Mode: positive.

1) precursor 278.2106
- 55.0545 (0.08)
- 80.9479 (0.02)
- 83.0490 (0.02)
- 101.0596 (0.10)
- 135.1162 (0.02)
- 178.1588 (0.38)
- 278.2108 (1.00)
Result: The ion is C17H28NO2+. Estimated probability 1.00. It comes off at 3.5 min.
Peak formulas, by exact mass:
  55.0545: C4H7+
  83.0490: C5H7O+
  101.0596: C5H9O2+
  135.1162: C10H15+
  178.1588: C12H20N+
  278.2108: C17H28NO2+ precursor

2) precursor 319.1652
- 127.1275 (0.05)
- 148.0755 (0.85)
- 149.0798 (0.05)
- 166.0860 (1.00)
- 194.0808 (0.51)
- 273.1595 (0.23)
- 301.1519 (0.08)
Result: Ion C17H23N2O4+, likely [M+H]+ of C17H22N2O4; structure open. Estimated probability 0.95. It comes off at 3.5 min.
Peak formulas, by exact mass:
  148.0755: C9H10NO+
  166.0860: C9H12NO2+
  194.0808: C10H12NO3+
  273.1595: C16H21N2O2+

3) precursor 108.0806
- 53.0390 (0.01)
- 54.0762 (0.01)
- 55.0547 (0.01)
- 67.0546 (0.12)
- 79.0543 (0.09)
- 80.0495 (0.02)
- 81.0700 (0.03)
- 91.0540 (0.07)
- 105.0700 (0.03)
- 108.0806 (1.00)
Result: The ion is C7H10N+. Estimated probability 1.00. It comes off at 3.7 min.
Peak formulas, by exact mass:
  53.0390: C4H5+
  55.0547: C4H7+
  67.0546: C5H7+
  79.0543: C6H7+
  80.0495: C5H6N+
  81.0700: C6H9+
  91.0540: C7H7+
  108.0806: C7H10N+ precursor

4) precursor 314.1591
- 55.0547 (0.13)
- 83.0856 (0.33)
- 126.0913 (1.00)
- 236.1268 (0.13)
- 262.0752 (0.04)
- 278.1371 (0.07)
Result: The ion is C15H24NO6+. Class: Carboxylic acids and derivatives. Estimated probability 0.97. It comes off at 3.3 min.
Peak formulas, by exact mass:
  55.0547: C4H7+
  83.0856: C6H11+
  126.0913: C7H12NO+

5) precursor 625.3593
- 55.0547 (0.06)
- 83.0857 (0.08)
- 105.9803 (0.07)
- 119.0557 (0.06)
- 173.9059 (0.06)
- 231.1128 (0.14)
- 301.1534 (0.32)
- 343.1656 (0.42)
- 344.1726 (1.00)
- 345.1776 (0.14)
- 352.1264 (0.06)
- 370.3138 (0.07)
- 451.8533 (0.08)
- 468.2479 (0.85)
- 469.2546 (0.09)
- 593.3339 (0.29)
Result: Ion C34H49N4O7+, likely [M+H]+ of C34H48N4O7; structure open. Class: Tetrapyrroles and derivatives. Estimated probability 0.96. It comes off at 3.9 min.
Peak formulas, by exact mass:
  55.0547: C4H7+
  83.0857: C6H11+
  231.1128: C13H15N2O2+
  301.1534: C17H21N2O3+
  343.1656: C19H23N2O4+
  344.1726: C19H24N2O4+•
  468.2479: C26H34N3O5+
  593.3339: C33H45N4O6+

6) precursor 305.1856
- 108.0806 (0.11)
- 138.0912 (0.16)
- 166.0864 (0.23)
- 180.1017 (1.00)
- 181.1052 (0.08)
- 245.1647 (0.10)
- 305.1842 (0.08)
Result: The ion is C17H25N2O3+. Estimated probability 0.98. It comes off at 3.3 min.
Peak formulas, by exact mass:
  108.0806: C7H10N+
  138.0912: C8H12NO+
  166.0864: C9H12NO2+
  180.1017: C10H14NO2+
  245.1647: C15H21N2O+
  305.1842: C17H25N2O3+ precursor

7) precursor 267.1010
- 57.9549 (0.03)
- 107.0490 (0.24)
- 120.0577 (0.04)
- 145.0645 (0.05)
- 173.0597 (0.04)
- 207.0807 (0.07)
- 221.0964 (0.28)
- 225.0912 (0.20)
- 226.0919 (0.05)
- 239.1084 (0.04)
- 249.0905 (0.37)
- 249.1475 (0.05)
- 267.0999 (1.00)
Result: The ion is C17H15O3+. Estimated probability 1.00. It comes off at 3.4 min.
Peak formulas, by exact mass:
  107.0490: C7H7O+
  145.0645: C10H9O+
  173.0597: C11H9O2+
  207.0807: C15H11O+
  221.0964: C16H13O+
  225.0912: C15H13O2+
  249.0905: C17H13O2+
  267.0999: C17H15O3+ precursor

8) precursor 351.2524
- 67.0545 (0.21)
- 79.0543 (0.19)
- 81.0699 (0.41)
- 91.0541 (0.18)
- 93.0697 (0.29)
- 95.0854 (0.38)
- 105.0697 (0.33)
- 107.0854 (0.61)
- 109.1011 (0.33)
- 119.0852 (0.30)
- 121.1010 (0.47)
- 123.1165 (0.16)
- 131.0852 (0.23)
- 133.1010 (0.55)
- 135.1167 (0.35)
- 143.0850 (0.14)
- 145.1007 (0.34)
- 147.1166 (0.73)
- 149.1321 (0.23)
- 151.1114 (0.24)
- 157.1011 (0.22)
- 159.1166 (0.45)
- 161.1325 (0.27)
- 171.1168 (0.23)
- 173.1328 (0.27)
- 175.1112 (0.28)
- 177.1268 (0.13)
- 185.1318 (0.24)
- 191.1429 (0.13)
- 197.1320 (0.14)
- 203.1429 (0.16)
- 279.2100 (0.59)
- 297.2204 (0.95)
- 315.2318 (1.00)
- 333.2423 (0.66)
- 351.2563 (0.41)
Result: Ion C21H35O4+, likely [M+H]+ of C21H34O4; structure open. Class: Steroids and steroid derivatives. Estimated probability 0.95. It comes off at 4.0 min.
Peak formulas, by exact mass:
  67.0545: C5H7+
  79.0543: C6H7+
  81.0699: C6H9+
  91.0541: C7H7+
  93.0697: C7H9+
  95.0854: C7H11+
  105.0697: C8H9+
  107.0854: C8H11+
  109.1011: C8H13+
  119.0852: C9H11+
  121.1010: C9H13+
  123.1165: C9H15+
  131.0852: C10H11+
  133.1010: C10H13+
  135.1167: C10H15+
  143.0850: C11H11+
  145.1007: C11H13+
  147.1166: C11H15+
  149.1321: C11H17+
  151.1114: C10H15O+
  157.1011: C12H13+
  159.1166: C12H15+
  161.1325: C12H17+
  171.1168: C13H15+
  173.1328: C13H17+
  175.1112: C12H15O+
  177.1268: C12H17O+
  185.1318: C14H17+
  191.1429: C13H19O+
  203.1429: C14H19O+
  279.2100: C21H27+
  297.2204: C21H29O+
  315.2318: C21H31O2+
  333.2423: C21H33O3+
  351.2563: C21H35O4+ precursor
Candidates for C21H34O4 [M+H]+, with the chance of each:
  3alpha,20alpha,21-Trihydroxy-5beta-pregnane-11-one, CC12CC(=O)C3C(CCC4CC(O)CCC43C)C1CCC2C(O)CO 30%
  Pregnanetriolone, CC(O)C1(O)CCC2C3CCC4CC(O)CCC4(C)C3C(=O)CC21C 7%
  other 63%

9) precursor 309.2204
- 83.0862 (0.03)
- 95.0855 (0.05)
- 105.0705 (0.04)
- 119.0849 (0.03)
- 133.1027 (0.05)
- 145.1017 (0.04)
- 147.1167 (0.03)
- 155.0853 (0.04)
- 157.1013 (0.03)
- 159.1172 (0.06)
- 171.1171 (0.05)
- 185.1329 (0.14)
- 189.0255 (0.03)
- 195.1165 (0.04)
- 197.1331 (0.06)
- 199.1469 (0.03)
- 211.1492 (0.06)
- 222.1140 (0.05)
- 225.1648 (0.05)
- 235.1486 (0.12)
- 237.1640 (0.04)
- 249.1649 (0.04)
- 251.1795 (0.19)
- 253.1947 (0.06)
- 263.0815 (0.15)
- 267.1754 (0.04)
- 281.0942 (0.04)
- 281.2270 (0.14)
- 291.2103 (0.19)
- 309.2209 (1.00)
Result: The ion is C22H29O+. Estimated probability 0.97. It comes off at 4.0 min.
Peak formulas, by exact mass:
  83.0862: C6H11+
  95.0855: C7H11+
  105.0705: C8H9+
  119.0849: C9H11+
  145.1017: C11H13+
  147.1167: C11H15+
  155.0853: C12H11+
  157.1013: C12H13+
  159.1172: C12H15+
  171.1171: C13H15+
  185.1329: C14H17+
  195.1165: C15H15+
  197.1331: C15H17+
  199.1469: C15H19+
  235.1486: C18H19+
  237.1640: C18H21+
  251.1795: C19H23+
  253.1947: C19H25+
  281.2270: C21H29+
  291.2103: C22H27+
  309.2209: C22H29O+ precursor

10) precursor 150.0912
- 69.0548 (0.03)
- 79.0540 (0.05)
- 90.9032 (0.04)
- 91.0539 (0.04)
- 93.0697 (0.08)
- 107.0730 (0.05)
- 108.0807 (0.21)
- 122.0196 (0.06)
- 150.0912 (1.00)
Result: Ion C9H12NO+, likely [M+H]+ of C9H11NO; structure open. Estimated probability 0.99. It comes off at 3.7 min.
Peak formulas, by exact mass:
  79.0540: C6H7+
  91.0539: C7H7+
  93.0697: C7H9+
  107.0730: C7H9N+•
  108.0807: C7H10N+
  150.0912: C9H12NO+ precursor
Candidates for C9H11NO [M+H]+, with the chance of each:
  4`-Methylacetanilide, CC(=O)Nc1ccc(C)cc1 18%
  2`-Methylacetanilide, CC(=O)Nc1ccccc1C 4%
  N-(3-methylcyclohexa-2,4-dien-1-ylidene)acetamide, CC(=O)N=C1C=C(C)C=CC1 3%
  other 75%

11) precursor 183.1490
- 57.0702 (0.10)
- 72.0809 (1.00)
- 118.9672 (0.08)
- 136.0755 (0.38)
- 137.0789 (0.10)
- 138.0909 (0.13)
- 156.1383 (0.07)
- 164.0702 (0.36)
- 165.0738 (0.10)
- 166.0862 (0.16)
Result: The ion is C10H19N2O+. Estimated probability 0.98. It comes off at 3.4 min.
Peak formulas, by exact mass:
  57.0702: C4H9+
  72.0809: C4H10N+
  138.0909: C8H12NO+
  156.1383: C9H18NO+

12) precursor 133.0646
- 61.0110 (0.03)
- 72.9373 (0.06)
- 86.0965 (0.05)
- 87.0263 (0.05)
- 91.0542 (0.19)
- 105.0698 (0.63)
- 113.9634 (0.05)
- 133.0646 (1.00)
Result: The ion is C9H9O+. Estimated probability 1.00. It comes off at 3.6 min.
Peak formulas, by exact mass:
  91.0542: C7H7+
  105.0698: C8H9+
  133.0646: C9H9O+ precursor

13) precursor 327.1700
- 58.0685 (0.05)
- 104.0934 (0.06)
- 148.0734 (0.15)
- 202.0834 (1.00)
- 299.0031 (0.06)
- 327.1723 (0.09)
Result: No confident match or formula. It comes off at 3.7 min.

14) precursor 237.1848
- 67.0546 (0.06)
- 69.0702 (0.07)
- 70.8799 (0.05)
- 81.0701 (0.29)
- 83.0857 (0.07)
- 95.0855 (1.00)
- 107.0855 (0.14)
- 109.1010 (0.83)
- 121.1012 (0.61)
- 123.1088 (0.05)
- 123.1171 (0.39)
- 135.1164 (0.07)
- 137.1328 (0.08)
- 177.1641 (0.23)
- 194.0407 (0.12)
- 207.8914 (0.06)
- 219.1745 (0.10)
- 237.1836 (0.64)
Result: The ion is C15H25O2+. Estimated probability 1.00. It comes off at 3.5 min.
Peak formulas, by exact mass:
  67.0546: C5H7+
  69.0702: C5H9+
  81.0701: C6H9+
  83.0857: C6H11+
  95.0855: C7H11+
  107.0855: C8H11+
  109.1010: C8H13+
  121.1012: C9H13+
  123.1171: C9H15+
  135.1164: C10H15+
  137.1328: C10H17+
  177.1641: C13H21+
  219.1745: C15H23O+
  237.1836: C15H25O2+ precursor

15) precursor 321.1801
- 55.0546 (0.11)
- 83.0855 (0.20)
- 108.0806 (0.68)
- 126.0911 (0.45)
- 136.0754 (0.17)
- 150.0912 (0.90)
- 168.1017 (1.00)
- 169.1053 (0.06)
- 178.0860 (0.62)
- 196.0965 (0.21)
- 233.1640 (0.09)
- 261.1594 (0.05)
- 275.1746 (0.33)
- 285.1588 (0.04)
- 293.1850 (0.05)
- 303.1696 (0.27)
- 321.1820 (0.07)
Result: Ion C17H25N2O4+, likely [M+H]+ of C17H24N2O4; structure open. Estimated probability 0.92. It comes off at 3.6 min.
Peak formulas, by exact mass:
  55.0546: C4H7+
  83.0855: C6H11+
  108.0806: C7H10N+
  126.0911: C7H12NO+
  136.0754: C8H10NO+
  150.0912: C9H12NO+
  168.1017: C9H14NO2+
  178.0860: C10H12NO2+
  196.0965: C10H14NO3+
  233.1640: C14H21N2O+
  261.1594: C15H21N2O2+
  275.1746: C16H23N2O2+
  285.1588: C17H21N2O2+
  293.1850: C16H25N2O3+
  303.1696: C17H23N2O3+
  321.1820: C17H25N2O4+ precursor

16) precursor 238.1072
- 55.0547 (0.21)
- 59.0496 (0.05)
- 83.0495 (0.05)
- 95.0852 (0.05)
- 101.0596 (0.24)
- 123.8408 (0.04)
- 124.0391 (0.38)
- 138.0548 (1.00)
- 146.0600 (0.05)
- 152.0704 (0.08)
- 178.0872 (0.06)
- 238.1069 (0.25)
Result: The ion is C12H16NO4+. Estimated probability 0.99. It comes off at 3.3 min.
Peak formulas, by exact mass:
  55.0547: C4H7+
  59.0496: C3H7O+
  83.0495: C5H7O+
  95.0852: C7H11+
  101.0596: C5H9O2+
  124.0391: C6H6NO2+
  138.0548: C7H8NO2+
  146.0600: C9H8NO+
  152.0704: C8H10NO2+
  238.1069: C12H16NO4+ precursor

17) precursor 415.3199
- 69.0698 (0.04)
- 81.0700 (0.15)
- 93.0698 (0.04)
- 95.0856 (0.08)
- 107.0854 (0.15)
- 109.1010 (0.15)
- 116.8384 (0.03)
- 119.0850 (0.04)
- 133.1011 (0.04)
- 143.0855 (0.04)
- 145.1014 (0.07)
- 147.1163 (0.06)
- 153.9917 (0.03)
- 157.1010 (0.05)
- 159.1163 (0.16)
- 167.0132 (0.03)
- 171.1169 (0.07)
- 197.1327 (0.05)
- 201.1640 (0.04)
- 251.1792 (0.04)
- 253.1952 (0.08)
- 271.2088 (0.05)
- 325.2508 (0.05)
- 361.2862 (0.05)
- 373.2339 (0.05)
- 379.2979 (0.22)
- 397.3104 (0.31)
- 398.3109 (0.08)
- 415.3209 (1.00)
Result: The ion is C27H43O3+. Class: Steroids and steroid derivatives. Estimated probability 1.00. It comes off at 4.0 min.
Peak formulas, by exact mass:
  69.0698: C5H9+
  81.0700: C6H9+
  93.0698: C7H9+
  95.0856: C7H11+
  107.0854: C8H11+
  109.1010: C8H13+
  119.0850: C9H11+
  133.1011: C10H13+
  143.0855: C11H11+
  145.1014: C11H13+
  147.1163: C11H15+
  157.1010: C12H13+
  159.1163: C12H15+
  171.1169: C13H15+
  197.1327: C15H17+
  201.1640: C15H21+
  253.1952: C19H25+
  379.2979: C27H39O+
  397.3104: C27H41O2+
  415.3209: C27H43O3+ precursor

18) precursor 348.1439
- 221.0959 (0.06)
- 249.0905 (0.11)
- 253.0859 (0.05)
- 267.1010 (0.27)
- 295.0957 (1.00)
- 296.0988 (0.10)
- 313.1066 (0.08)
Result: The ion is C18H22NO6+. Estimated probability 0.99. It comes off at 3.4 min.
Peak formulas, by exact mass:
  221.0959: C16H13O+
  249.0905: C17H13O2+
  253.0859: C16H13O3+
  267.1010: C17H15O3+
  295.0957: C18H15O4+
  313.1066: C18H17O5+

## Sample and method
Sample origin: Rattus
Mass spectrometer: Q Exactive
Preparation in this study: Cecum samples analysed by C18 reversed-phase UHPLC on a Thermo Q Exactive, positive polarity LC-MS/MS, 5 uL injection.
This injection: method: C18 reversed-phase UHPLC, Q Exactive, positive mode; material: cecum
Title: SEED - Rat Cecum
